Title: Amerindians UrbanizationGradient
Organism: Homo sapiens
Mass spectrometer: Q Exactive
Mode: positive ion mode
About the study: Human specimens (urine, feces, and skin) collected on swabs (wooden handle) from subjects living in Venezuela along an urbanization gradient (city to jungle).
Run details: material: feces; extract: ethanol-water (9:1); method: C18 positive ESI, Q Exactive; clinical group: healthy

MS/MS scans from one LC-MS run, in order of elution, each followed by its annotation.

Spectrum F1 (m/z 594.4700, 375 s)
183.102	100	C10H15O3+
195.102	88	C11H15O3+
180.102	67	C10H14NO2+
295.190	51	C17H27O4+
167.107	46	C10H15O2+
277.180	46	C17H25O3+
81.070	35	C6H9+
95.086	34	C7H11+
153.091	33	C9H13O2+
165.091	32	C10H13O2+
109.101	29	C8H13+
303.170	27
151.112	26	C10H15O+
213.112	25	C11H17O4+
ID: Ion formula C35H64NO6+; adduct and structure open.

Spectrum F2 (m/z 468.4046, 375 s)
81.070	100	C6H9+
177.127	68	C12H17O+
195.138	48	C12H19O2+
135.117	33
149.133	20	C11H17+
159.117	18	C12H15+
95.086	14	C7H11+
93.070	12	C7H9+
121.065	10	C8H9O+
107.086	9	C8H11+
133.101	7
101.060	5	C5H9O2+
121.101	5
99.044	5	C5H7O2+
ID: Ion C28H54NO4+, likely [M+NH4]+ of C28H50O4; structure open.

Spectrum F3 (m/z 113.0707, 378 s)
83.061	100	C4H7N2+
71.061	13	C3H7N2+
54.034	13	C3H4N+
113.071	9	C5H9N2O+ (precursor)
95.060	5	C5H7N2+
70.065	4
ID: Ion formula C5H9N2O+; adduct and structure open.
Chance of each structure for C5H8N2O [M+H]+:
2H-pyrimidin-1-ylmethanol, OCN1C=CC=NC1 24%
N#CCCN1COC1 (in silico) 3%
none of these 73%

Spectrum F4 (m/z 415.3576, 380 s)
151.075	100	C9H11O2+
177.091	32	C11H13O2+
191.107	23	C12H15O2+
205.122	17	C13H17O2+
415.357	6	C28H47O2+ (precursor)
57.070	6	C4H9+
71.086	6	C5H11+
165.091	5	C10H13O2+
119.086	5	C9H11+
85.101	4
135.081	4
95.086	3
85.029	3
149.096	3
ID: Ion formula C28H47O2+; adduct and structure open.
Chance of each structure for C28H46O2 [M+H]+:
CC(C)=CCCC(C)CCCC(C)CCCC1(C)CCc2cc(O)c(C)c(C)c2O1 15%
CC(C)=CCCC(C)CCCC(C)CCCC1(C)CCc2c(C)c(O)cc(C)c2O1 7%
none of these 78%

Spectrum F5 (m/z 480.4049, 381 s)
111.044	100	C6H7O2+
161.096	52	C11H13O+
179.107	50	C11H15O2+
133.101	40
107.086	17	C8H11+
81.070	9	C6H9+
93.070	9	C7H9+
97.028	9	C5H5O2+
105.070	7	C8H9+
143.086	6	C11H11+
151.112	6	C10H15O+
135.117	5
121.101	5
69.034	4	C4H5O+
ID: Ion C29H54NO4+, likely [M+NH4]+ of C29H50O4; structure open.

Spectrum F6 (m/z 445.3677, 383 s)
139.075	100	C8H11O2+
179.070	97	C10H11O3+
69.070	63	C5H9+
165.091	52	C10H13O2+
57.070	49	C4H9+
83.086	49	C6H11+
95.086	48	C7H11+
81.070	47	C6H9+
97.101	47	C7H13+
71.086	34	C5H11+
109.101	29	C8H13+
111.117	27	C8H15+
121.101	23
85.101	23	C6H13+
ID: Ion formula C29H49O3+; adduct and structure open.

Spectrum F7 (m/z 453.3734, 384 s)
137.133	100	C10H17+
95.086	86	C7H11+
393.352	63	C29H45+
81.070	54	C6H9+
123.117	50	C9H15+
109.101	44	C8H13+
243.211	32	C18H27+
203.179	27	C15H23+
215.180	25	C16H23+
213.164	25	C16H21+
201.163	18	C15H21+
149.133	18	C11H17+
255.211	18	C19H27+
121.102	16
ID: Ion formula C31H49O2+; adduct and structure open.

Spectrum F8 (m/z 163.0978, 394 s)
122.071	100	C6H8N3+
163.098	85	C8H11N4+ (precursor)
54.034	56	C3H4N+
81.045	48	C4H5N2+
136.087	42	C7H10N3+
123.079	35	C6H9N3+•
82.053	27
140.082	14
121.064	12	C6H7N3+•
95.060	10	C5H7N2+
80.037	8
120.056	7	C6H6N3+
107.085	4
97.076	4	C5H9N2+
ID: Ion formula C8H11N4+; adduct and structure open.

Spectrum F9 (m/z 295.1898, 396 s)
195.101	100	C11H15O3+
183.102	80	C10H15O3+
167.107	70	C10H15O2+
151.112	68	C10H15O+
153.091	64	C9H13O2+
125.096	55	C8H13O+
277.180	54	C17H25O3+
149.096	47	C10H13O+
81.070	46	C6H9+
165.091	45	C10H13O2+
209.117	42	C12H17O3+
295.191	42	C17H27O4+ (precursor)
133.101	40
109.101	37	C8H13+
ID: Ion formula C17H27O4+; adduct and structure open.

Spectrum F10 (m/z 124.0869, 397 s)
124.087	100	C6H10N3+ (precursor)
83.061	12	C4H7N2+
82.053	10
81.045	8	C4H5N2+
56.050	3	C3H6N+
84.044	2
107.060	2	C6H7N2+
54.034	1	C3H4N+
96.068	1
81.070	1
ID: Ion formula C6H10N3+; adduct and structure open.

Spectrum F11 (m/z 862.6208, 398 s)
264.268	100	C18H34N+
520.508	14	C34H66NO2+
252.268	11	C17H34N+
282.279	10	C18H36NO+
265.272	8
502.497	5	C34H64NO+
95.086	4	C7H11+
ID: Tentative: Hex2Cer 18:1;O2/16:0 (C46H87NO13, [M+H]+).

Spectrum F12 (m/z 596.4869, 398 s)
183.102	100	C10H15O3+
195.101	54	C11H15O3+
180.102	50	C10H14NO2+
295.190	42	C17H27O4+
277.179	36	C17H25O3+
167.107	33	C10H15O2+
165.091	28	C10H13O2+
99.044	26	C5H7O2+
153.091	25	C9H13O2+
151.112	20	C10H15O+
95.085	18	C7H11+
213.112	18	C11H17O4+
109.101	18	C8H13+
133.101	17
ID: Ion formula C35H66NO6+; adduct and structure open.

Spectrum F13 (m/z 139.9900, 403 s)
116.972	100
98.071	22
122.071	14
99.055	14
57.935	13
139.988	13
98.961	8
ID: Not annotated.

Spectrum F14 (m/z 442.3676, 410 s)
442.368	100	C29H48NO2+ (precursor)
365.321	42	C27H41+
157.101	40	C12H13+
424.358	40	C29H46NO+
85.029	32	C4H5O2+
95.086	21	C7H11+
87.044	21	C4H7O2+
81.070	19	C6H9+
382.348	16	C27H44N+
159.117	16	C12H15+
383.329	15	C27H43O+
109.101	12	C8H13+
197.132	11	C15H17+
69.070	11	C5H9+
ID: Ion formula C29H48NO2+; adduct and structure open.

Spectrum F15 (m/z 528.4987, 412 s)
510.488	100	C32H64NO3+
256.263	52	C16H34NO+
238.253	50	C16H32N+
60.045	26	C2H6NO+
95.086	19	C7H11+
272.258	16	C16H34NO2+
81.070	16	C6H9+
83.086	14	C6H11+
69.070	12	C5H9+
226.253	11	C15H32N+
109.101	11	C8H13+
67.055	10	C5H7+
97.101	9	C7H13+
492.478	9	C32H62NO2+
ID: Ion C32H66NO4+, likely [M+H]+ of C32H65NO4; structure open.

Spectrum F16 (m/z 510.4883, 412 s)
264.268	100	C18H34N+
250.253	19	C17H32N+
252.268	10	C17H34N+
282.279	10	C18H36NO+
265.272	7
492.478	6	C32H62NO2+
236.237	5	C16H30N+
82.065	4	C5H8N+
95.086	3
ID: ceramide; Cer 18:1;O2/14:0; C32H63NO3; [M+H]+. Double-bond positions are not determined. Possibly an in-source product of F15.

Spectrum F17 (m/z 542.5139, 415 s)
524.503	100	C33H66NO3+
270.279	46	C17H36NO+
60.045	33	C2H6NO+
252.268	31	C17H34N+
506.493	24	C33H64NO2+
95.086	22	C7H11+
81.070	19	C6H9+
83.086	16	C6H11+
69.070	13	C5H9+
109.101	12	C8H13+
67.055	12	C5H7+
97.101	12	C7H13+
254.248	10	C16H32NO+
284.294	10	C18H38NO+
ID: Ion C33H68NO4+, likely [M+H]+ of C33H67NO4; structure open.

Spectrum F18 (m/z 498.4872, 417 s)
480.477	100	C31H62NO2+
87.044	53	C4H7O2+
270.279	39	C17H36NO+
60.045	33	C2H6NO+
228.232	32	C14H30NO+
252.268	27	C17H34N+
95.086	25	C7H11+
81.070	17	C6H9+
284.294	14	C18H38NO+
214.217	14	C13H28NO+
109.101	13	C8H13+
256.264	13	C16H34NO+
481.482	12
83.086	11	C6H11+
ID: Ion C31H64NO3+, likely [M+H]+ of C31H63NO3; structure open.

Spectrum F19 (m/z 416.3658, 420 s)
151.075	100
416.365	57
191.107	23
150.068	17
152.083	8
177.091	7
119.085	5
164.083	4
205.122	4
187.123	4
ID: Unknown.

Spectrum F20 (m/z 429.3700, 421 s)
165.091	100	C10H13O2+
429.373	39	C29H49O2+ (precursor)
85.029	36	C4H5O2+
163.112	19	C11H15O+
57.070	13	C4H9+
205.123	12	C13H17O2+
71.086	12	C5H11+
191.107	12	C12H15O2+
149.096	9	C10H13O+
177.091	9	C11H13O2+
387.354	9
95.086	7	C7H11+
81.070	7	C6H9+
85.101	7	C6H13+
ID: Ion formula C29H49O2+; adduct and structure open. Likely class: Prenol lipids.
Chance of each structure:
Cc1c(C)c2c(c(C)c1O)C=CC(C)(CCCC(C)CCCC(C)CCCC(C)C)O2 as [M+H]+ 12%
Tocopherylquinone, CC1=C(C)C(=O)C(CCC(C)(O)CCCC(C)CCCC(C)CCCC(C)C)=C(C)C1=O as [M+H-H2O]+ 9%
Cc1c(C)c2c(c(C)c1O)CCC(C)(CCCC(C)CCCC(C)CCCC(C)(C)O)O2 as [M+H-H2O]+ 4%
13-hydroxy-alpha-tocopherol, Cc1c(C)c2c(c(C)c1O)CCC(C)(CCCC(C)CCCC(C)CCCC(C)CO)O2 as [M+H-H2O]+ 3%
none of these 72%

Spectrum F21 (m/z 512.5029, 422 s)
494.493	100	C32H64NO2+
270.279	56	C17H36NO+
242.248	44	C15H32NO+
252.268	37	C17H34N+
60.045	30	C2H6NO+
95.086	18	C7H11+
81.070	15	C6H9+
495.496	13
288.289	11	C17H38NO2+
83.086	10	C6H11+
109.101	10	C8H13+
69.070	9	C5H9+
67.055	9	C5H7+
70.065	8	C4H8N+
ID: Ion C32H66NO3+, likely [M+H]+ of C32H65NO3; structure open. Likely class: Sphingolipids.

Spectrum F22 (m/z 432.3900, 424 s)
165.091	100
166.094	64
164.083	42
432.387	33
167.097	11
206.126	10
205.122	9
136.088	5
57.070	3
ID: No annotation.

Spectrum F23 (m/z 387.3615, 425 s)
369.352	100	C27H45+
95.086	70	C7H11+
135.117	65
161.132	54	C12H17+
81.070	54	C6H9+
147.117	52	C11H15+
109.101	50	C8H13+
109.065	37	C7H9O+
97.065	36	C6H9O+
123.117	35	C9H15+
121.101	35
387.360	30	C27H47O+ (precursor)
149.133	28	C11H17+
133.101	27
ID: Ion C27H47O+, likely [M+H]+ of C27H46O; structure open. Likely class: Steroids and steroid derivatives.
Chance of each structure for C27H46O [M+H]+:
Cholestan-3-One, CC(C)CCCC(C)C1CCC2C3CCC4CC(=O)CCC4(C)C3CCC12C 15%
CC(C)CCCC(C)C1CCC2C3CCC4CC(O)CCC45CC35CCC12C 5%
none of these 80%

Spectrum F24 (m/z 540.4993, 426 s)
480.477	100	C31H62NO2+
228.232	43	C14H30NO+
270.279	39	C17H36NO+
252.268	36	C17H34N+
522.487	26	C33H64NO3+
95.086	21	C7H11+
60.045	20	C2H6NO+
81.070	19	C6H9+
242.248	14	C15H32NO+
256.263	13	C16H34NO+
109.101	12	C8H13+
67.055	12	C5H7+
283.280	12
238.253	11	C16H32N+
ID: Ion formula C33H66NO4+; adduct and structure open.

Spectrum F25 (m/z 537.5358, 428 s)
282.279	100	C18H36NO+
281.295	29	C18H37N2+
299.305	21	C18H39N2O+
262.253	10	C18H32N+
283.282	6
537.536	5	C34H69N2O2+ (precursor)
263.256	4
264.269	3
ID: Ion C34H69N2O2+, likely [M+H]+ of C34H68N2O2; structure open.
Chance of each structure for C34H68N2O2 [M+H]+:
N-[2-(hexadecanoylamino)ethyl]hexadecanamide, CCCCCCCCCCCCCCCC(=O)NCCNC(=O)CCCCCCCCCCCCCCC 45%
2-hexyl-N-[2-(2-hexyldecanoylamino)ethyl]decanamide, CCCCCCCCC(CCCCCC)C(=O)NCCNC(=O)C(CCCCCC)CCCCCCCC 4%
none of these 51%

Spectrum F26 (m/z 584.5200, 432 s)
524.504	100	C33H66NO3+
252.268	47	C17H34N+
566.514	37	C35H68NO4+
81.070	25	C6H9+
95.086	25	C7H11+
506.493	20	C33H64NO2+
83.086	18	C6H11+
97.101	18	C7H13+
60.045	18	C2H6NO+
270.279	17	C17H36NO+
109.101	16	C8H13+
69.070	14	C5H9+
67.055	13	C5H7+
525.510	12
ID: Ion C35H70NO5+, likely [M+H]+ of C35H69NO5; structure open.

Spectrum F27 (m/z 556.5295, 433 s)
538.519	100	C34H68NO3+
284.294	38	C18H38NO+
60.045	35	C2H6NO+
270.279	28	C17H36NO+
266.284	26	C18H36N+
95.086	24	C7H11+
520.509	24	C34H66NO2+
81.070	23	C6H9+
252.268	17	C17H34N+
83.086	16	C6H11+
97.101	15	C7H13+
69.070	14	C5H9+
67.055	13	C5H7+
539.523	13
ID: Ion C34H70NO4+, likely [M+H]+ of C34H69NO4; structure open.

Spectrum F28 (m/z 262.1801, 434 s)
262.180	100	C16H24NO2+ (precursor)
58.066	22	C3H8N+
57.070	6	C4H9+
189.091	5	C12H13O2+
245.154	2	C16H21O2+
136.112	2	C9H14N+
161.096	1	C11H13O+
107.086	1	C8H11+
109.101	1	C8H13+
85.065	1	C5H9O+
206.838	1
84.875	1
105.070	1
93.070	1
ID: Ion formula C16H24NO2+; adduct and structure open.

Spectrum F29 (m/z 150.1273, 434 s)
150.128	100	C10H16N+ (precursor)
91.054	94	C7H7+
67.029	26
58.066	13	C3H8N+
109.076	7
110.071	5
111.079	4
106.073	4
92.058	3
ID: Ion formula C10H16N+; adduct and structure open.

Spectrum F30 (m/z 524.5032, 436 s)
264.268	100	C18H34N+
282.279	11	C18H36NO+
252.268	10	C17H34N+
265.272	6
82.065	5	C5H8N+
506.493	5	C33H64NO2+
ID: Level 3: Cer 18:1;O2/15:0 | C33H65NO3 | [M+H]+. Double-bond positions are not determined. Possibly an in-source product of F26.

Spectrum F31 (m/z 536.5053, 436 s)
264.268	100	C18H34N+
252.268	24	C17H34N+
282.279	12	C18H36NO+
518.493	5	C34H64NO2+
265.272	5
56.050	5	C3H6N+
82.065	4
95.086	3
81.070	3
ID: [M+H]+ of Cer 18:1;O2/16:1, C34H65NO3 (rule-based lipid annotation). Double-bond positions are not determined.

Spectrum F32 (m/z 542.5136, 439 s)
524.504	100	C33H66NO3+
270.279	53	C17H36NO+
252.268	52	C17H34N+
60.045	31	C2H6NO+
95.086	21	C7H11+
272.258	17	C16H34NO2+
81.070	16	C6H9+
83.086	14	C6H11+
69.070	12	C5H9+
97.101	12	C7H13+
67.055	11	C5H7+
109.101	10	C8H13+
240.269	10	C16H34N+
506.493	9	C33H64NO2+
ID: Ion C33H68NO4+, likely [M+H]+ of C33H67NO4; structure open.

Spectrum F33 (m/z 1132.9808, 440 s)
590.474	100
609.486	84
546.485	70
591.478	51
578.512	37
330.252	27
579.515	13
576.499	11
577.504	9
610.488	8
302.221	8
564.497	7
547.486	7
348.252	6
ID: Unassigned.
